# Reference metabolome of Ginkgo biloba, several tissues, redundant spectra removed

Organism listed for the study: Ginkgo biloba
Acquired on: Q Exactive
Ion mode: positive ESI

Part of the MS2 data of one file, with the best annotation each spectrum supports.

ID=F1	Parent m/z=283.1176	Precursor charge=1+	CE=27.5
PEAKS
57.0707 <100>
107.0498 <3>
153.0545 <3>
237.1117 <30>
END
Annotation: Likely formula C14H18O6 ([M+H]+, ion C14H19O6+). Confidence 0.93.
Candidates for C14H18O6 [M+H]+, with the chance of each: CC(C)(C)C(=O)OC1C2CC3C1OC(=O)C3C2C(=O)O, p=0.32 | CC(C)(C)C(=O)OC1C2CC3C(=O)OC1(C(=O)O)C3C2, p=0.05 | CCC(C)C(=O)OC1C2CC3C1OC(=O)C3(C(=O)O)C2, p=0.04 | other, p=0.59
Annotated peaks: 237.1117 C13H17O4+ (loss of CH2O2) | 57.0707 C4H9+

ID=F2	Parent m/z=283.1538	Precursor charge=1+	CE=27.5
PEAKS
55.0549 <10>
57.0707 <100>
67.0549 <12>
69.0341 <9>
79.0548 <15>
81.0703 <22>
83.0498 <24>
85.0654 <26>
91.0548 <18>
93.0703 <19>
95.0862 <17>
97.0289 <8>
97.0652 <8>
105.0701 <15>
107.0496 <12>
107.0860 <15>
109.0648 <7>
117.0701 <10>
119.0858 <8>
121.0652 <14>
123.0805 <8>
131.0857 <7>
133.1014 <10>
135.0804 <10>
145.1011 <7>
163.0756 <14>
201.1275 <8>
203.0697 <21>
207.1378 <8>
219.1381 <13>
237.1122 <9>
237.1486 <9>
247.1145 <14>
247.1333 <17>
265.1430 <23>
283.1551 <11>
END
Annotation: Likely formula C15H22O5 ([M+H]+, ion C15H23O5+). Confidence 0.91.
Candidates for C15H22O5 [M+H]+, with the chance of each: C=C1C2OC(OC(=O)CC(C)C)C3C1CC(O)C3(C)O2, p=0.07 | artemisinin, CC1CCC2C(C)C(=O)OC3OC4(C)CCC1C32OO4, p=0.04 | CC(C)CC(=O)C1=C(C=O)C2CCC(C)(O)C(O)C2O1, p=0.03 | other, p=0.86
Annotated peaks: 283.1551 C15H23O5+ precursor | 265.1430 C15H21O4+ (loss of H2O) | 247.1333 C15H19O3+ (loss of 2 H2O) | 237.1486 C14H21O3+ (loss of CH2O2) | 237.1122 C13H17O4+ (loss of C2H6O) | 219.1381 C14H19O2+ (loss of CH2O2 + H2O) | 207.1378 C13H19O2+ (loss of C2H4O3) | 203.0697 C12H11O3+ (loss of C3H12O2) | 201.1275 C14H17O+ (loss of CH6O4) | 163.0756 C10H11O2+ | 145.1011 C11H13+ | 135.0804 C9H11O+ | 133.1014 C10H13+ | 131.0857 C10H11+ | 123.0805 C8H11O+ | 121.0652 C8H9O+ | 119.0858 C9H11+ | 117.0701 C9H9+ | 109.0648 C7H9O+ | 107.0860 C8H11+ | 107.0496 C7H7O+ | 105.0701 C8H9+ | 97.0652 C6H9O+ | 97.0289 C5H5O2+ | 95.0862 C7H11+ | 93.0703 C7H9+ | 91.0548 C7H7+ | 85.0654 C5H9O+ | 83.0498 C5H7O+ | 81.0703 C6H9+ | 79.0548 C6H7+ | 69.0341 C4H5O+ | 67.0549 C5H7+ | 57.0707 C4H9+ | 55.0549 C4H7+

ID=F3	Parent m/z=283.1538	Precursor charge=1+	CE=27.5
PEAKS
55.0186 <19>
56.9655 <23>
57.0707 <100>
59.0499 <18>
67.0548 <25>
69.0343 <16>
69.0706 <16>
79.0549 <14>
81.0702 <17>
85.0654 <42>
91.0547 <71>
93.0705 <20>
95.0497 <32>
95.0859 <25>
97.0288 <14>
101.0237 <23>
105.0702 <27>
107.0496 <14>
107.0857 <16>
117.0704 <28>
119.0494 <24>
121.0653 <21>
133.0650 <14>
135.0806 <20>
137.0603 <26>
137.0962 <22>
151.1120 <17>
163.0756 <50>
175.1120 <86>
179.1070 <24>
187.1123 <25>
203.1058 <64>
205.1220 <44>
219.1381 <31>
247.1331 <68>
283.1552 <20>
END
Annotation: Ion formula C15H23O5+; adduct and structure open. Confidence 1.00.
Annotated peaks: 283.1552 C15H23O5+ precursor | 247.1331 C15H19O3+ (loss of 2 H2O) | 219.1381 C14H19O2+ (loss of CH2O2 + H2O) | 205.1220 C13H17O2+ (loss of C2H6O3) | 187.1123 C13H15O+ (loss of C2H8O4) | 179.1070 C11H15O2+ | 175.1120 C12H15O+ | 163.0756 C10H11O2+ | 151.1120 C10H15O+ | 137.0962 C9H13O+ | 137.0603 C8H9O2+ | 135.0806 C9H11O+ | 133.0650 C9H9O+ | 121.0653 C8H9O+ | 119.0494 C8H7O+ | 117.0704 C9H9+ | 107.0857 C8H11+ | 107.0496 C7H7O+ | 105.0702 C8H9+ | 101.0237 C4H5O3+ | 97.0288 C5H5O2+ | 95.0859 C7H11+ | 95.0497 C6H7O+ | 93.0705 C7H9+ | 91.0547 C7H7+ | 85.0654 C5H9O+ | 81.0702 C6H9+ | 79.0549 C6H7+ | 69.0706 C5H9+ | 69.0343 C4H5O+ | 67.0548 C5H7+ | 59.0499 C3H7O+ | 57.0707 C4H9+ | 55.0186 C3H3O+

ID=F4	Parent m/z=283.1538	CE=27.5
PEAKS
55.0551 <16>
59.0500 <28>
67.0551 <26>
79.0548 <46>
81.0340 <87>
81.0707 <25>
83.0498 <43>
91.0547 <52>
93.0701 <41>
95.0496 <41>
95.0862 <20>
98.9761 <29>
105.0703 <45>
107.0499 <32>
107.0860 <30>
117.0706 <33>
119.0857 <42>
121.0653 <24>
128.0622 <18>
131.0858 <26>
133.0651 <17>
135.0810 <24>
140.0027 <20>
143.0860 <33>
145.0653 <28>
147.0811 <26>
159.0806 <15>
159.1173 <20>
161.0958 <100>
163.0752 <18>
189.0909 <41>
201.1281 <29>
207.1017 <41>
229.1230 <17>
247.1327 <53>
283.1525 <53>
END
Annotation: Unassigned.

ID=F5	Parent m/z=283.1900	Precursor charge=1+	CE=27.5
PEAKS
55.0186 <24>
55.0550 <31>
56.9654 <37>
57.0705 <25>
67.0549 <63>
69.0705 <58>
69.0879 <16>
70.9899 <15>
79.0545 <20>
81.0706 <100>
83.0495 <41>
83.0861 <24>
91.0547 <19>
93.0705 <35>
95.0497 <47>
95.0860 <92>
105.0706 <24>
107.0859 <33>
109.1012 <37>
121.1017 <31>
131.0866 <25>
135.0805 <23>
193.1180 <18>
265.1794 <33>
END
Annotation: Ion formula C16H27O4+; adduct and structure open. Confidence 0.99.
Annotated peaks: 265.1794 C16H25O3+ (loss of H2O) | 135.0805 C9H11O+ | 131.0866 C10H11+ | 121.1017 C9H13+ | 109.1012 C8H13+ | 107.0859 C8H11+ | 105.0706 C8H9+ | 95.0860 C7H11+ | 95.0497 C6H7O+ | 93.0705 C7H9+ | 91.0547 C7H7+ | 83.0861 C6H11+ | 83.0495 C5H7O+ | 81.0706 C6H9+ | 79.0545 C6H7+ | 69.0705 C5H9+ | 67.0549 C5H7+ | 57.0705 C4H9+ | 55.0550 C4H7+ | 55.0186 C3H3O+

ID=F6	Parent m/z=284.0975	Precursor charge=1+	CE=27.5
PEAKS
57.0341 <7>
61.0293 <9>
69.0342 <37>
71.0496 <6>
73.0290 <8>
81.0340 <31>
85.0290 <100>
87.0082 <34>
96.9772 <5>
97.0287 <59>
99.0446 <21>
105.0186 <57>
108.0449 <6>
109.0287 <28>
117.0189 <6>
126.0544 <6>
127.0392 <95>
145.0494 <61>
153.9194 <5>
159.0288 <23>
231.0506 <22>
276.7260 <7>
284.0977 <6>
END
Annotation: Likely formula C9H14O9 ([M+NH4]+, ion C9H18NO9+). Confidence 0.97.
Candidates for C9H14O9 [M+NH4]+, with the chance of each: O=C(O)CC(=O)OCC1OC(O)C(O)C(O)C1O, p=0.38 | other, p=0.62
Annotated peaks: 284.0977 C9H18NO9+ precursor | 231.0506 C9H11O7+ (loss of 2 H2O + NH3) | 159.0288 C6H7O5+ | 145.0494 C6H9O4+ | 127.0392 C6H7O3+ | 117.0189 C4H5O4+ | 109.0287 C6H5O2+ | 105.0186 C3H5O4+ | 99.0446 C5H7O2+ | 97.0287 C5H5O2+ | 87.0082 C3H3O3+ | 85.0290 C4H5O2+ | 81.0340 C5H5O+ | 73.0290 C3H5O2+ | 71.0496 C4H7O+ | 69.0342 C4H5O+ | 61.0293 C2H5O2+ | 57.0341 C3H5O+

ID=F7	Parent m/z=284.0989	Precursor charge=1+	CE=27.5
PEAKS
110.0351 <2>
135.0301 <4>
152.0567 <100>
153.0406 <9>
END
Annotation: Likely formula C10H13N5O5 ([M+H]+, ion C10H14N5O5+). Class: Purine nucleosides. Confidence 1.00.
Candidates for C10H13N5O5 [M+H]+, with the chance of each: Guanosine, Nc1nc2c(ncn2C2OC(CO)C(O)C2O)c(=O)[nH]1, p=0.43 | other, p=0.57
Annotated peaks: 153.0406 C5H5N4O2+ | 152.0567 C5H6N5O+

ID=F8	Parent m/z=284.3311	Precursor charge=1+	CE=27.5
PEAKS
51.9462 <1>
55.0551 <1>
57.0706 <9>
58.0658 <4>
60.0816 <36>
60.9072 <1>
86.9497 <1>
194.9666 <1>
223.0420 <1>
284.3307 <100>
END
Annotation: Likely formula C19H42N ([M]+, ion C19H42N+). Confidence 0.97.
Candidates for C19H42N [M]+, with the chance of each: cetrimonium, CCCCCCCCCCCCCCCC[N+](C)(C)C, p=0.17 | other, p=0.83
Annotated peaks: 284.3307 C19H42N+ precursor | 60.0816 C3H10N+ | 58.0658 C3H8N+ | 57.0706 C4H9+

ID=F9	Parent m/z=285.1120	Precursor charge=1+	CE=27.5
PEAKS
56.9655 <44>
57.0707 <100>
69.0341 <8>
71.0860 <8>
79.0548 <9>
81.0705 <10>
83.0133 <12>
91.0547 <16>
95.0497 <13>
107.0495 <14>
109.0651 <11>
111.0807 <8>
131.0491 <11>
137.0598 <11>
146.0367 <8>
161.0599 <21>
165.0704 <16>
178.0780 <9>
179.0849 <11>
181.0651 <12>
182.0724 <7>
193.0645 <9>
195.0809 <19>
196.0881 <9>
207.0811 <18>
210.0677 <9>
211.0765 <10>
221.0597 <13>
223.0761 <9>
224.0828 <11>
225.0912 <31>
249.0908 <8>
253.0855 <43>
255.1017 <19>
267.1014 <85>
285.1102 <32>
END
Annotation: Likely formula C17H16O4 ([M+H]+, ion C17H17O4+). Confidence 0.99.
Candidates for C17H16O4 [M+H]+, with the chance of each: 3,9-Dimethoxypterocarpan, COc1ccc2c(c1)OC1c3ccc(OC)cc3OCC21, p=0.46 | other, p=0.54
Annotated peaks: 285.1102 C17H17O4+ precursor | 267.1014 C17H15O3+ (loss of H2O) | 255.1017 C16H15O3+ (loss of CH2O) | 253.0855 C16H13O3+ (loss of CH4O) | 249.0908 C17H13O2+ (loss of 2 H2O) | 225.0912 C15H13O2+ (loss of C2H4O2) | 224.0828 C15H12O2+• | 223.0761 C15H11O2+ (loss of C2H6O2) | 221.0597 C15H9O2+ (loss of C2H8O2) | 211.0765 C14H11O2+ (loss of C3H6O2) | 207.0811 C15H11O+ (loss of C2H6O3) | 195.0809 C14H11O+ (loss of C3H6O3) | 193.0645 C14H9O+ (loss of C3H8O3) | 181.0651 C13H9O+ | 179.0849 C14H11+ | 165.0704 C13H9+ | 161.0599 C10H9O2+ | 137.0598 C8H9O2+ | 131.0491 C9H7O+ | 111.0807 C7H11O+ | 109.0651 C7H9O+ | 107.0495 C7H7O+ | 95.0497 C6H7O+ | 91.0547 C7H7+ | 83.0133 C4H3O2+ | 81.0705 C6H9+ | 79.0548 C6H7+ | 71.0860 C5H11+ | 69.0341 C4H5O+ | 57.0707 C4H9+

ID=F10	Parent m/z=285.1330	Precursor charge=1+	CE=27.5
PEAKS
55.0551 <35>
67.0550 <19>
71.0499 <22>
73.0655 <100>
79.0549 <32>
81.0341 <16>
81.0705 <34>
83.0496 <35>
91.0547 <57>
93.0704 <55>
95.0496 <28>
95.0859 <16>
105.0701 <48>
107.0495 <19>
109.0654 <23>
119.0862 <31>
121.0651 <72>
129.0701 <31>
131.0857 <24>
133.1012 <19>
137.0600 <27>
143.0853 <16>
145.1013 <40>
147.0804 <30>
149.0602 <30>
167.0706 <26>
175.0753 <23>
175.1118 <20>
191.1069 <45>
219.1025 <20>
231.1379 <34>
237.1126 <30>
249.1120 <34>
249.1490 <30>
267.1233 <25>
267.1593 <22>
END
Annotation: Ion formula C14H21O6+; adduct and structure open. Confidence 0.99.
Annotated peaks: 267.1233 C14H19O5+ (loss of H2O) | 249.1120 C14H17O4+ (loss of 2 H2O) | 237.1126 C13H17O4+ (loss of CH4O2) | 219.1025 C13H15O3+ (loss of CH6O3) | 191.1069 C12H15O2+ (loss of C2H6O4) | 175.1118 C12H15O+ | 175.0753 C11H11O2+ | 167.0706 C9H11O3+ | 149.0602 C9H9O2+ | 147.0804 C10H11O+ | 145.1013 C11H13+ | 143.0853 C11H11+ | 137.0600 C8H9O2+ | 133.1012 C10H13+ | 131.0857 C10H11+ | 129.0701 C10H9+ | 121.0651 C8H9O+ | 119.0862 C9H11+ | 109.0654 C7H9O+ | 107.0495 C7H7O+ | 105.0701 C8H9+ | 95.0859 C7H11+ | 95.0496 C6H7O+ | 93.0704 C7H9+ | 91.0547 C7H7+ | 83.0496 C5H7O+ | 81.0705 C6H9+ | 81.0341 C5H5O+ | 79.0549 C6H7+ | 73.0655 C4H9O+ | 71.0499 C4H7O+ | 67.0550 C5H7+ | 55.0551 C4H7+

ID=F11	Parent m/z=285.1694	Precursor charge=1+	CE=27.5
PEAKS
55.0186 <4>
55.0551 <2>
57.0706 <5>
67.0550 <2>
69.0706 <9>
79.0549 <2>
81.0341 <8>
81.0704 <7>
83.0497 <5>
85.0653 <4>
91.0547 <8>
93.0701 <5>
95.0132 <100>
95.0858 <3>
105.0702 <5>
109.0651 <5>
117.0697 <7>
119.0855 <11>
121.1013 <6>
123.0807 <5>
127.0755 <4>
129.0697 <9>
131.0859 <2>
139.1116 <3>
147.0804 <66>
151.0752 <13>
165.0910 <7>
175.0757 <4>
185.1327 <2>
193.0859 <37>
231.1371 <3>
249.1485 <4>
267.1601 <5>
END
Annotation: Likely formula C15H24O5 ([M+H]+, ion C15H25O5+). Confidence 0.90.
Annotated peaks: 267.1601 C15H23O4+ (loss of H2O) | 165.0910 C10H13O2+ | 151.0752 C9H11O2+ | 147.0804 C10H11O+ | 129.0697 C10H9+ | 123.0807 C8H11O+ | 121.1013 C9H13+ | 119.0855 C9H11+ | 117.0697 C9H9+ | 109.0651 C7H9O+ | 105.0702 C8H9+ | 95.0132 C5H3O2+ | 93.0701 C7H9+ | 91.0547 C7H7+ | 85.0653 C5H9O+ | 83.0497 C5H7O+ | 81.0704 C6H9+ | 81.0341 C5H5O+ | 69.0706 C5H9+ | 57.0706 C4H9+

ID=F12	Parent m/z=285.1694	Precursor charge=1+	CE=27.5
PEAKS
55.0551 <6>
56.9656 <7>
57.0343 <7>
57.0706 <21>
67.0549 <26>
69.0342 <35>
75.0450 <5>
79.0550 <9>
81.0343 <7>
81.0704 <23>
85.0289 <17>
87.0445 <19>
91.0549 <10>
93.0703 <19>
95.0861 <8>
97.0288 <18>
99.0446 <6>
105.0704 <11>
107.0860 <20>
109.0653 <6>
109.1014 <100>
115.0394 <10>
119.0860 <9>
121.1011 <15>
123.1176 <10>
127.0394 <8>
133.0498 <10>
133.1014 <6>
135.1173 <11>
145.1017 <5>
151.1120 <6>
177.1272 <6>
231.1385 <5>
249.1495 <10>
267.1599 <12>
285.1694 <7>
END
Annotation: Ion formula C15H25O5+; adduct and structure open. Confidence 0.97.
Annotated peaks: 285.1694 C15H25O5+ precursor | 267.1599 C15H23O4+ (loss of H2O) | 249.1495 C15H21O3+ (loss of 2 H2O) | 231.1385 C15H19O2+ (loss of 3 H2O) | 177.1272 C12H17O+ | 151.1120 C10H15O+ | 145.1017 C11H13+ | 135.1173 C10H15+ | 133.1014 C10H13+ | 133.0498 C5H9O4+ | 127.0394 C6H7O3+ | 123.1176 C9H15+ | 121.1011 C9H13+ | 119.0860 C9H11+ | 115.0394 C5H7O3+ | 109.1014 C8H13+ | 109.0653 C7H9O+ | 107.0860 C8H11+ | 105.0704 C8H9+ | 99.0446 C5H7O2+ | 97.0288 C5H5O2+ | 95.0861 C7H11+ | 93.0703 C7H9+ | 91.0549 C7H7+ | 87.0445 C4H7O2+ | 85.0289 C4H5O2+ | 81.0704 C6H9+ | 81.0343 C5H5O+ | 79.0550 C6H7+ | 75.0450 C3H7O2+ | 69.0342 C4H5O+ | 67.0549 C5H7+ | 57.0706 C4H9+ | 57.0343 C3H5O+ | 55.0551 C4H7+

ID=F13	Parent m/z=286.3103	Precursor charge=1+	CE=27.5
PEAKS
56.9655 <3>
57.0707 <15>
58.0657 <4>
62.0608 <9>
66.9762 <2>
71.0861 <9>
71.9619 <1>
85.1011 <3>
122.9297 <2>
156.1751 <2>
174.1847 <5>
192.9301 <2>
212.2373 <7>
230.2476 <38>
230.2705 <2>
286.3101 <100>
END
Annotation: Likely formula C18H39NO ([M+H]+, ion C18H40NO+). Confidence 0.91.
Annotated peaks: 286.3101 C18H40NO+ precursor | 230.2476 C14H32NO+ (loss of C4H8) | 212.2373 C14H30N+ (loss of C4H10O) | 174.1847 C10H24NO+ | 156.1751 C10H22N+ | 85.1011 C6H13+ | 71.0861 C5H11+ | 62.0608 C2H8NO+ | 58.0657 C3H8N+ | 57.0707 C4H9+

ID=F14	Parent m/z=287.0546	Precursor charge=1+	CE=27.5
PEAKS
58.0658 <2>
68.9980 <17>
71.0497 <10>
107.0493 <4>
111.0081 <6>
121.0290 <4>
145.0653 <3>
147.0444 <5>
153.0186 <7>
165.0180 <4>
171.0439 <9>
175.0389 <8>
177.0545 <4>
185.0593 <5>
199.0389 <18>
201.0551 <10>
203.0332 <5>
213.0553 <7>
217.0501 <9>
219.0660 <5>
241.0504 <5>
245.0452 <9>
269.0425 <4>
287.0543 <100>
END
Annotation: Ion formula C15H11O6+; adduct and structure open. Confidence 1.00.
Annotated peaks: 287.0543 C15H11O6+ precursor | 245.0452 C13H9O5+ (loss of C2H2O) | 241.0504 C14H9O4+ (loss of CH2O2) | 217.0501 C12H9O4+ (loss of C3H2O2) | 213.0553 C13H9O3+ (loss of C2H2O3) | 203.0332 C11H7O4+ (loss of C4H4O2) | 201.0551 C12H9O3+ (loss of C3H2O3) | 199.0389 C12H7O3+ (loss of C3H4O3) | 185.0593 C12H9O2+ | 175.0389 C10H7O3+ | 171.0439 C11H7O2+ | 165.0180 C8H5O4+ | 153.0186 C7H5O4+ | 147.0444 C9H7O2+ | 121.0290 C7H5O2+ | 111.0081 C5H3O3+ | 107.0493 C7H7O+ | 68.9980 C3HO2+

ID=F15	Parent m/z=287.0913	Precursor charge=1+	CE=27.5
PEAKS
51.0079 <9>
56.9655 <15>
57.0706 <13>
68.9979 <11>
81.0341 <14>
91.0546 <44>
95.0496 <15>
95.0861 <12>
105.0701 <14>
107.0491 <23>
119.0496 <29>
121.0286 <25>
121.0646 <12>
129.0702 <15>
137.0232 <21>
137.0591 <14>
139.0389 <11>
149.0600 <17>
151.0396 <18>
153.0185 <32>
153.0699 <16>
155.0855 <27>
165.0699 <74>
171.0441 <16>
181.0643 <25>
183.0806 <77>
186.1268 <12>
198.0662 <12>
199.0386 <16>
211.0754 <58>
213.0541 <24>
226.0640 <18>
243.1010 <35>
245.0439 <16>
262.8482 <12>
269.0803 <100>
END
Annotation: Likely formula C16H14O5 ([M+H]+, ion C16H15O5+). Confidence 0.93.
Annotated peaks: 269.0803 C16H13O4+ (loss of H2O) | 245.0439 C13H9O5+ (loss of C3H6) | 243.1010 C15H15O3+ (loss of CO2) | 213.0541 C13H9O3+ (loss of C3H6O2) | 211.0754 C14H11O2+ (loss of C2H4O3) | 199.0386 C12H7O3+ (loss of C4H8O2) | 183.0806 C13H11O+ | 181.0643 C13H9O+ | 171.0441 C11H7O2+ | 165.0699 C13H9+ | 155.0855 C12H11+ | 153.0699 C12H9+ | 153.0185 C7H5O4+ | 151.0396 C8H7O3+ | 149.0600 C9H9O2+ | 139.0389 C7H7O3+ | 137.0591 C8H9O2+ | 137.0232 C7H5O3+ | 129.0702 C10H9+ | 121.0646 C8H9O+ | 121.0286 C7H5O2+ | 119.0496 C8H7O+ | 107.0491 C7H7O+ | 105.0701 C8H9+ | 95.0496 C6H7O+ | 91.0546 C7H7+ | 81.0341 C5H5O+ | 68.9979 C3HO2+ | 57.0706 C4H9+ | 51.0079 H3O3+

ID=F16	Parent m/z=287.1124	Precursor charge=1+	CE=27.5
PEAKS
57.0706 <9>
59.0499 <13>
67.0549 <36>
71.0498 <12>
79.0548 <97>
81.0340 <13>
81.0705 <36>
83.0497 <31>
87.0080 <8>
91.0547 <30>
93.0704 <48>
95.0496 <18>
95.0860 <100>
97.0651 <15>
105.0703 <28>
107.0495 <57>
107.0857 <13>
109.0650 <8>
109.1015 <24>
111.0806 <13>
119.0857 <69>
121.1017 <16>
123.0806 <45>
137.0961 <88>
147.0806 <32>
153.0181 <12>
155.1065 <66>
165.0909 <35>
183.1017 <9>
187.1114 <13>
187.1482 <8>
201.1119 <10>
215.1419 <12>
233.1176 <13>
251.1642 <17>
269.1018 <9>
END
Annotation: Likely formula C13H18O7 ([M+H]+, ion C13H19O7+). Confidence 0.84.
Annotated peaks: 269.1018 C13H17O6+ (loss of H2O) | 201.1119 C10H17O4+ (loss of C3H2O3) | 183.1017 C10H15O3+ | 165.0909 C10H13O2+ | 155.1065 C9H15O2+ | 153.0181 C7H5O4+ | 147.0806 C10H11O+ | 137.0961 C9H13O+ | 123.0806 C8H11O+ | 121.1017 C9H13+ | 119.0857 C9H11+ | 111.0806 C7H11O+ | 109.1015 C8H13+ | 109.0650 C7H9O+ | 107.0857 C8H11+ | 107.0495 C7H7O+ | 105.0703 C8H9+ | 97.0651 C6H9O+ | 95.0860 C7H11+ | 95.0496 C6H7O+ | 93.0704 C7H9+ | 91.0547 C7H7+ | 87.0080 C3H3O3+ | 83.0497 C5H7O+ | 81.0705 C6H9+ | 81.0340 C5H5O+ | 79.0548 C6H7+ | 71.0498 C4H7O+ | 67.0549 C5H7+ | 59.0499 C3H7O+ | 57.0706 C4H9+

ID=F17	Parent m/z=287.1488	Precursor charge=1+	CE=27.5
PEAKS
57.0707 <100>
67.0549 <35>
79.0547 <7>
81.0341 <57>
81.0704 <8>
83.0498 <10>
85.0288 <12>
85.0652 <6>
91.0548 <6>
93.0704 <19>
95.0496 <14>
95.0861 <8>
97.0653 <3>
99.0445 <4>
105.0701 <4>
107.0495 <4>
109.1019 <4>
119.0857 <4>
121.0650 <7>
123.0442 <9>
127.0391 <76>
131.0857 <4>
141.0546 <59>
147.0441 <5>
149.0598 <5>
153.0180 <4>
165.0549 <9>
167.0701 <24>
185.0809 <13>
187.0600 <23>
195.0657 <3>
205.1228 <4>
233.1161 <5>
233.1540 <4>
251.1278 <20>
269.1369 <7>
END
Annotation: Likely formula C14H22O6 ([M+H]+, ion C14H23O6+). Confidence 0.94.
Annotated peaks: 251.1278 C14H19O4+ (loss of 2 H2O) | 205.1228 C13H17O2+ (loss of CH6O4) | 187.0600 C8H11O5+ | 185.0809 C9H13O4+ | 167.0701 C9H11O3+ | 153.0180 C7H5O4+ | 149.0598 C9H9O2+ | 147.0441 C9H7O2+ | 141.0546 C7H9O3+ | 127.0391 C6H7O3+ | 123.0442 C7H7O2+ | 121.0650 C8H9O+ | 109.1019 C8H13+ | 107.0495 C7H7O+ | 105.0701 C8H9+ | 95.0861 C7H11+ | 95.0496 C6H7O+ | 93.0704 C7H9+ | 91.0548 C7H7+ | 85.0652 C5H9O+ | 85.0288 C4H5O2+ | 83.0498 C5H7O+ | 81.0704 C6H9+ | 81.0341 C5H5O+ | 79.0547 C6H7+ | 67.0549 C5H7+ | 57.0707 C4H9+

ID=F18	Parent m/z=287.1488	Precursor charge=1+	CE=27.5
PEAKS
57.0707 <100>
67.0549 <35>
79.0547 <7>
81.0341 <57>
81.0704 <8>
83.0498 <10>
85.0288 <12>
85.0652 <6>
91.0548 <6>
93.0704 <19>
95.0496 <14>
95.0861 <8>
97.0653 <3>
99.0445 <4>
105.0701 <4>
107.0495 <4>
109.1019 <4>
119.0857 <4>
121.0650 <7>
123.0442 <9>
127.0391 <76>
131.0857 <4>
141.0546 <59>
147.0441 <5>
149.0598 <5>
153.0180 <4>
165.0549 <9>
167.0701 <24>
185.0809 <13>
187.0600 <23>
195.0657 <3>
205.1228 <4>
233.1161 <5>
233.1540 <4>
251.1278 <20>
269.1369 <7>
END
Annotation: Likely formula C14H22O6 ([M+H]+, ion C14H23O6+). Confidence 0.94.
Annotated peaks: 251.1278 C14H19O4+ (loss of 2 H2O) | 205.1228 C13H17O2+ (loss of CH6O4) | 187.0600 C8H11O5+ | 185.0809 C9H13O4+ | 167.0701 C9H11O3+ | 153.0180 C7H5O4+ | 149.0598 C9H9O2+ | 147.0441 C9H7O2+ | 141.0546 C7H9O3+ | 127.0391 C6H7O3+ | 123.0442 C7H7O2+ | 121.0650 C8H9O+ | 109.1019 C8H13+ | 107.0495 C7H7O+ | 105.0701 C8H9+ | 95.0861 C7H11+ | 95.0496 C6H7O+ | 93.0704 C7H9+ | 91.0548 C7H7+ | 85.0652 C5H9O+ | 85.0288 C4H5O2+ | 83.0498 C5H7O+ | 81.0704 C6H9+ | 81.0341 C5H5O+ | 79.0547 C6H7+ | 67.0549 C5H7+ | 57.0707 C4H9+
